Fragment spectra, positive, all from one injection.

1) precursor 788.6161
86.0968 6 C5H12N+
184.0737 100 C5H15NO4P+
342.7048 3
Interpretation: Lipid: PC 36:1 (C44H86NO8P, [M+H]+). Observed at 2255 s. Collision energy 30.

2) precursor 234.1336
69.0705 5 C5H9+
89.0604 5 C4H9O2+
101.0600 10 C5H9O2+
111.0447 17 C6H7O2+
129.0550 8 C6H9O3+
155.0707 27 C8H11O3+ (loss of C2H9NO2)
173.0812 58 C8H13O4+ (loss of C2H7NO)
199.0970 8 C10H15O4+ (loss of H2O + NH3)
217.1073 100 C10H17O5+ (loss of NH3)
218.1105 15
Interpretation: The ion is C10H20NO5+. Observed at 2256 s. Collision energy 30.

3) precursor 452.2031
57.0343 24 C3H5O+
75.0449 50 C3H7O2+
93.0555 100 C3H9O3+
106.0658 11 C7H8N+
111.8514 9
132.0448 30 C8H6NO+
150.0552 19 C8H8NO2+
153.1126 12
262.9160 12
269.0930 14
Interpretation: C21H30N3O8+; most likely C21H26N2O8 as [M+NH4]+. No structure assigned. Observed at 2257 s. Collision energy 30.
Possible structures for C21H26N2O8 [M+NH4]+ (probability): O=C(Nc1ccc(Cc2ccc(NC(=O)OCC(O)CO)cc2)cc1)OCC(O)CO (in silico) 21%; O=C(Nc1ccc(Cc2ccc(NC(=O)OC(CO)CO)cc2)cc1)OC(CO)CO 6%; something else 73%

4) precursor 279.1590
57.0708 8 C4H9+
135.9457 10
149.0237 100 C8H5O3+
150.0270 8
153.9562 6
160.9900 4
179.0003 8
191.0705 8 C11H11O3+ (loss of C5H12O)
209.0811 12 C11H13O4+ (loss of C5H10)
221.0469 5
Interpretation: C16H23O4+; most likely C16H22O4 as [M+H]+. No structure assigned. Observed at 2259 s. Collision energy 30.
Possible structures for C16H22O4 [M+H]+ (probability): Dibutyl phthalate, CCCCOC(=O)c1ccccc1C(=O)OCCCC 30%; Diisobutyl phthalate, CC(C)COC(=O)c1ccccc1C(=O)OCC(C)C 9%; something else 61%

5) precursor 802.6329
86.0974 4
125.0002 3
184.0738 100 C5H15NO4P+
198.0887 3
Interpretation: Level 3: PC 37:1 | C45H88NO8P | [M+H]+. Observed at 2261 s. Collision energy 30.

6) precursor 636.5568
67.0550 56 C5H7+
81.0707 100 C6H9+
95.0862 49 C7H11+
109.1019 54 C8H13+
135.1172 38 C10H15+
337.2752 53 C21H37O3+
338.2778 58
339.2885 64
340.2927 76
602.5237 61
Interpretation: The ion is C39H74NO5+. Likely class: Glycerolipids. Observed at 2263 s. Collision energy 30.

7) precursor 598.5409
57.0706 17 C4H9+
71.0862 26 C5H11+
81.0706 20 C6H9+
83.0863 17 C6H11+
95.0863 31 C7H11+
123.1178 23 C9H15+
299.2578 100
339.2894 53 C21H39O3+
563.5037 42 C36H67O4+ (loss of H2O + NH3)
Interpretation: [M+NH4]+ of DG 15:0_18:1, C36H68O5 (rule-based lipid annotation). Observed at 2263 s. Collision energy 30.

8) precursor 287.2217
69.0707 51 C5H9+
111.1174 100 C8H15+
112.1207 8
Interpretation: Level 2: 2,2,4-Trimethyl-1,3-pentadienol diisobutyrate | C16H30O4 | [M+H]+ | CC(C)C(=O)OCC(C)(C)C(OC(=O)C(C)C)C(C)C. Observed at 2269 s. Collision energy 30.

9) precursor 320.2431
59.0501 3
69.0707 26 C5H9+
111.1175 100 C8H15+
112.1208 8
122.9253 11
129.1280 22 C8H17O+
149.0233 11
199.1704 10 C12H23O2+
Interpretation: C16H34NO5+; most likely C16H30O5 as [M+NH4]+. No structure assigned. Observed at 2271 s. Collision energy 30.

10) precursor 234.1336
89.0604 5 C4H9O2+
101.0602 14 C5H9O2+
111.0445 17 C6H7O2+
129.0550 7 C6H9O3+
155.0706 23 C8H11O3+ (loss of C2H9NO2)
173.0811 55 C8H13O4+ (loss of C2H7NO)
174.0845 5
199.0971 6 C10H15O4+ (loss of H2O + NH3)
217.1072 100 C10H17O5+ (loss of NH3)
218.1111 10
Interpretation: The ion is C10H20NO5+. Observed at 2273 s. Collision energy 30.

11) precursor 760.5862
81.0706 23 C6H9+
83.0860 16 C6H11+
91.0578 19
95.0861 31 C7H11+
109.1018 24 C8H13+
121.1015 16 C9H13+
184.0743 43 C5H15NO4P+
299.0606 23
619.5674 100 C40H75O4+
620.5715 36
Interpretation: The ion is C42H83NO8P+. Observed at 2274 s. Collision energy 30.

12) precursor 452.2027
57.0344 24 C3H5O+
75.0448 60 C3H7O2+
89.0604 10 C4H9O2+
93.0554 100 C3H9O3+
132.0446 31 C8H6NO+
150.0552 14 C8H8NO2+
226.9114 10
343.1288 13
355.1712 10
417.1625 11
Interpretation: C21H30N3O8+; most likely C21H26N2O8 as [M+NH4]+. No structure assigned. Observed at 2274 s. Collision energy 30.
Possible structures for C21H26N2O8 [M+NH4]+ (probability): O=C(Nc1ccc(Cc2ccc(NC(=O)OCC(O)CO)cc2)cc1)OCC(O)CO (in silico) 21%; O=C(Nc1ccc(Cc2ccc(NC(=O)OC(CO)CO)cc2)cc1)OC(CO)CO 6%; something else 73%

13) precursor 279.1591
57.0708 8 C4H9+
135.9457 11
149.0236 100 C8H5O3+
150.0271 8
153.9560 6
160.9902 4
179.0004 6
191.0705 9 C11H11O3+ (loss of C5H12O)
209.0812 11 C11H13O4+ (loss of C5H10)
221.0472 7
Interpretation: C16H23O4+; most likely C16H22O4 as [M+H]+. No structure assigned. Observed at 2276 s. Collision energy 30.
Possible structures for C16H22O4 [M+H]+ (probability): Dibutyl phthalate, CCCCOC(=O)c1ccccc1C(=O)OCCCC 30%; Diisobutyl phthalate, CC(C)COC(=O)c1ccccc1C(=O)OCC(C)C 9%; something else 61%

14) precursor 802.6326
86.0972 4
124.8291 4
184.0737 100 C5H15NO4P+
184.1056 4
398.7437 4
723.7394 5
Interpretation: phosphatidylcholine; PC 37:1; C45H88NO8P; [M+H]+. Observed at 2278 s. Collision energy 30.

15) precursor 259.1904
57.0708 23 C4H9+
101.0603 63 C5H9O2+
111.0445 62 C6H7O2+
113.0605 17 C6H9O2+
122.9251 38
129.0552 100 C6H9O3+
135.0331 15
147.0653 64 C6H11O4+
171.1021 19 C9H15O3+ (loss of C5H12O)
174.9852 32
Interpretation: C14H27O4+; most likely C14H26O4 as [M+H]+. No structure assigned. Likely class: Fatty Acyls. Observed at 2282 s. Collision energy 30.
Possible structures for C14H26O4 [M+H]+ (probability): Diisobutyl adipate, CC(C)COC(=O)CCCCC(=O)OCC(C)C 49%; dibutyladipate, CCCCOC(=O)CCCCC(=O)OCCCC 13%; something else 38%

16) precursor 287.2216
69.0707 54 C5H9+
111.1174 100 C8H15+
112.1207 9
Interpretation: Putatively 2,2,4-Trimethyl-1,3-pentadienol diisobutyrate (C16H30O4, [M+H]+): CC(C)C(=O)OCC(C)(C)C(OC(=O)C(C)C)C(C)C. Observed at 2285 s. Collision energy 30.

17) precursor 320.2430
59.0500 3
69.0707 27 C5H9+
109.1020 5 C8H13+
111.1175 100 C8H15+
112.1209 8
122.9252 11
129.1277 19 C8H17O+
149.0235 9
199.1699 13 C12H23O2+
215.1652 3
Interpretation: C16H34NO5+; most likely C16H30O5 as [M+NH4]+. No structure assigned. Observed at 2288 s. Collision energy 30.

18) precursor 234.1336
57.0707 4 C4H9+
101.0603 12 C5H9O2+
111.0444 15 C6H7O2+
129.0551 8 C6H9O3+
155.0707 27 C8H11O3+ (loss of C2H9NO2)
173.0811 51 C8H13O4+ (loss of C2H7NO)
174.0844 5
199.0973 8 C10H15O4+ (loss of H2O + NH3)
217.1073 100 C10H17O5+ (loss of NH3)
218.1107 13
Interpretation: The ion is C10H20NO5+. Observed at 2289 s. Collision energy 30.

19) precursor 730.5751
69.0707 14 C5H9+
81.0706 15 C6H9+
83.0863 25 C6H11+
95.0861 20 C7H11+
97.1016 16 C7H13+
109.1017 13 C8H13+
135.1165 13 C10H15+
294.3159 17 C20H40N+
339.2903 100 C21H39O3+
340.2933 15
Interpretation: The ion is C41H81NO7P+. Likely class: Glycerophospholipids. Observed at 2290 s. Collision energy 30.

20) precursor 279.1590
57.0708 9 C4H9+
135.9457 10
149.0237 100 C8H5O3+
150.0269 8
153.9563 6
160.9896 4
179.0004 7
191.0707 10 C11H11O3+ (loss of C5H12O)
209.0812 13 C11H13O4+ (loss of C5H10)
221.0472 6
Interpretation: C16H23O4+; most likely C16H22O4 as [M+H]+. No structure assigned. Observed at 2293 s. Collision energy 30.
Possible structures for C16H22O4 [M+H]+ (probability): Dibutyl phthalate, CCCCOC(=O)c1ccccc1C(=O)OCCCC 30%; Diisobutyl phthalate, CC(C)COC(=O)c1ccccc1C(=O)OCC(C)C 9%; something else 61%

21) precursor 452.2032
57.0344 30 C3H5O+
75.0449 62 C3H7O2+
93.0554 100 C3H9O3+
132.0446 38 C8H6NO+
150.0555 10 C8H8NO2+
153.1133 14
242.7289 10
269.0936 18
364.0711 10
417.1667 17 C21H25N2O7+ (loss of H2O + NH3)
Interpretation: C21H30N3O8+; most likely C21H26N2O8 as [M+NH4]+. No structure assigned. Observed at 2295 s. Collision energy 30.
Possible structures for C21H26N2O8 [M+NH4]+ (probability): O=C(Nc1ccc(Cc2ccc(NC(=O)OCC(O)CO)cc2)cc1)OCC(O)CO (in silico) 21%; O=C(Nc1ccc(Cc2ccc(NC(=O)OC(CO)CO)cc2)cc1)OC(CO)CO 6%; something else 73%

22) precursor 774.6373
86.0972 4 C5H12N+
124.9373 3
167.9800 6
184.0737 100 C5H15NO4P+
185.0765 3
185.9911 3
Interpretation: ether phosphatidylcholine; PC O-36:1; C44H88NO7P; [M+H]+. Observed at 2299 s. Collision energy 30.

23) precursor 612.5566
81.0706 17 C6H9+
83.0861 26 C6H11+
91.0581 16
95.0861 22 C7H11+
97.1021 14 C7H13+
109.1021 22 C8H13+
313.2734 100
314.2770 15
339.2885 80
577.5187 33
Interpretation: [M+NH4]+ of DG 16:0_18:1, C37H70O5 (rule-based lipid annotation). Observed at 2299 s. Collision energy 30.

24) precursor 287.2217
69.0707 50 C5H9+
111.1175 100 C8H15+
112.1207 8
Interpretation: [M+H]+, C16H30O4, CC(C)C(=O)OCC(C)(C)C(OC(=O)C(C)C)C(C)C, 2,2,4-Trimethyl-1,3-pentadienol diisobutyrate [level 2]. Observed at 2303 s. Collision energy 30.

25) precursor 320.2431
59.0501 5 C3H7O+
69.0706 26 C5H9+
109.1014 4 C8H13+
111.1174 100 C8H15+
112.1208 9
122.9250 12
129.1277 25 C8H17O+
149.0237 11
199.1701 13 C12H23O2+
215.1658 4
Interpretation: C16H34NO5+; most likely C16H30O5 as [M+NH4]+. No structure assigned. Observed at 2305 s. Collision energy 30.

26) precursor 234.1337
89.0603 7 C4H9O2+
101.0607 9 C5H9O2+
111.0446 13 C6H7O2+
129.0551 9 C6H9O3+
155.0707 27 C8H11O3+ (loss of C2H9NO2)
173.0812 52 C8H13O4+ (loss of C2H7NO)
174.0855 5
199.0973 9 C10H15O4+ (loss of H2O + NH3)
217.1075 100 C10H17O5+ (loss of NH3)
218.1110 12
Interpretation: The ion is C10H20NO5+. Observed at 2309 s. Collision energy 30.

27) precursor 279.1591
57.0708 9 C4H9+
135.9456 9
149.0237 100 C8H5O3+
150.0269 9
153.9562 8
160.9898 4
179.0005 6
191.0706 9 C11H11O3+ (loss of C5H12O)
209.0811 11 C11H13O4+ (loss of C5H10)
221.0468 5
Interpretation: C16H23O4+; most likely C16H22O4 as [M+H]+. No structure assigned. Observed at 2311 s. Collision energy 30.
Possible structures for C16H22O4 [M+H]+ (probability): Dibutyl phthalate, CCCCOC(=O)c1ccccc1C(=O)OCCCC 30%; Diisobutyl phthalate, CC(C)COC(=O)c1ccccc1C(=O)OCC(C)C 9%; something else 61%

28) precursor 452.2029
57.0343 35 C3H5O+
75.0447 53 C3H7O2+
93.0555 100 C3H9O3+
112.8963 13
132.0446 40 C8H6NO+
150.0552 18 C8H8NO2+
153.1125 13
269.0925 16
343.1305 18 C18H19N2O5+
396.9124 14
Interpretation: C21H30N3O8+; most likely C21H26N2O8 as [M+NH4]+. No structure assigned. Observed at 2315 s. Collision energy 30.
Possible structures for C21H26N2O8 [M+NH4]+ (probability): O=C(Nc1ccc(Cc2ccc(NC(=O)OCC(O)CO)cc2)cc1)OCC(O)CO (in silico) 21%; O=C(Nc1ccc(Cc2ccc(NC(=O)OC(CO)CO)cc2)cc1)OC(CO)CO 6%; something else 73%

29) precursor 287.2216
69.0708 53 C5H9+
111.1175 100 C8H15+
112.1207 9
Interpretation: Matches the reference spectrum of 2,2,4-Trimethyl-1,3-pentadienol diisobutyrate. Formula C16H30O4, ion [M+H]+, structure CC(C)C(=O)OCC(C)(C)C(OC(=O)C(C)C)C(C)C. Observed at 2320 s. Collision energy 30.

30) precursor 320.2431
69.0708 24 C5H9+
71.0864 3
109.1018 4 C8H13+
111.1175 100 C8H15+
112.1204 11
122.9248 6
129.1279 19 C8H17O+
149.0238 11
199.1700 13 C12H23O2+
Interpretation: C16H34NO5+; most likely C16H30O5 as [M+NH4]+. No structure assigned. Observed at 2325 s. Collision energy 30.

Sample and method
Organism listed for the study: Reticulitermes speratus
Instrument: Q Exactive
Run details: tissue: Soldier midgut content; isolate: SMC_MT548; organism: Reticulitermes speratus
